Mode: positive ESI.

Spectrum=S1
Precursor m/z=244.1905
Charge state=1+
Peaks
    71.049;46% "C4H7O+ loss of C9H19NO2"
    95.086;16% "C7H11+ loss of C6H15NO3"
    119.086;53% "C9H11+ loss of C4H15NO3"
    121.101;16%
    125.096;18% "C8H13O+ loss of C5H13NO2"
    133.101;39% "C10H13+ loss of C3H13NO3"
    151.112;38% "C10H15O+ loss of C3H11NO2"
    173.133;40% "C13H17+ loss of H9NO3"
    191.143;34% "C13H19O+ loss of 2 H2O + NH3"
    209.154;100% "C13H21O2+ loss of H2O + NH3"
ID: Likely formula C13H22O3 ([M+NH4]+, ion C13H26NO3+). Observed at 3.0 min.

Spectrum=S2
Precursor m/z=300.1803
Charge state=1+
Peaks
    99.044;40% "C5H7O2+"
    101.060;22% "C5H9O2+ loss of C10H17NO3"
    137.096;19% "C9H13O+ loss of C6H13NO4"
    183.102;83% "C10H15O3+ loss of C5H11NO2"
    205.123;35% "C13H17O2+ loss of C2H9NO3"
    223.133;69% "C13H19O3+ loss of C2H7NO2"
    247.133;46% "C15H19O3+ loss of 2 H2O + NH3"
    265.143;100% "C15H21O4+ loss of H2O + NH3"
    282.182;18%
    283.154;41% "C15H23O5+ loss of NH3"
ID: Likely formula C15H22O5 ([M+NH4]+, ion C15H26NO5+). Observed at 3.1 min.

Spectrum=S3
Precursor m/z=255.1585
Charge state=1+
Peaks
    71.050;6% "C4H7O+ loss of C10H16O3"
    81.070;5% "C6H9+ loss of C8H14O4"
    95.086;10% "C7H11+ loss of C7H12O4"
    99.044;9% "C5H7O2+ loss of C9H16O2"
    123.080;14% "C8H11O+ loss of C6H12O3"
    141.091;27% "C8H13O2+ loss of C6H10O2"
    151.076;10% "C9H11O2+ loss of C5H12O2"
    169.086;100% "C9H13O3+ loss of C5H10O"
    209.154;16% "C13H21O2+ loss of CH2O2"
    255.158;8% "C14H23O4+ (precursor)"
ID: Composition C14H23O4+; not identified further. Observed at 3.1 min.

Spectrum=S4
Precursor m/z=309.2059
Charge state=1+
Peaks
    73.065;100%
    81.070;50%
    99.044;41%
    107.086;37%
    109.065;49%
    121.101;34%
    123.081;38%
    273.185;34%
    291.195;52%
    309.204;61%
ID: No confident match or formula. Observed at 3.1 min.

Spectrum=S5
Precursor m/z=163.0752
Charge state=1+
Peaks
    69.034;100% "C4H5O+ loss of C6H6O"
    117.070;21% "C9H9+ loss of CH2O2"
    119.049;5% "C8H7O+ loss of C2H4O"
    121.028;19% "C7H5O2+ loss of C3H6"
    131.049;8% "C9H7O+ loss of CH4O"
    137.036;4%
    139.982;6%
    145.065;24% "C10H9O+ loss of H2O"
    163.076;59% "C10H11O2+ (precursor)"
ID: Composition C10H11O2+; not identified further. Observed at 3.1 min.

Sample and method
Organism: Homo sapiens
MS platform: Q Exactive
Preparation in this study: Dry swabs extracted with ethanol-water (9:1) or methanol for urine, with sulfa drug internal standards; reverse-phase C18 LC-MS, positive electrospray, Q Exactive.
This injection: method: C18 positive ESI, Q Exactive; material: vagina; clinical group: healthy; extract: ethanol-water (9:1)
Data set: Amerindians UrbanizationGradient
Accession: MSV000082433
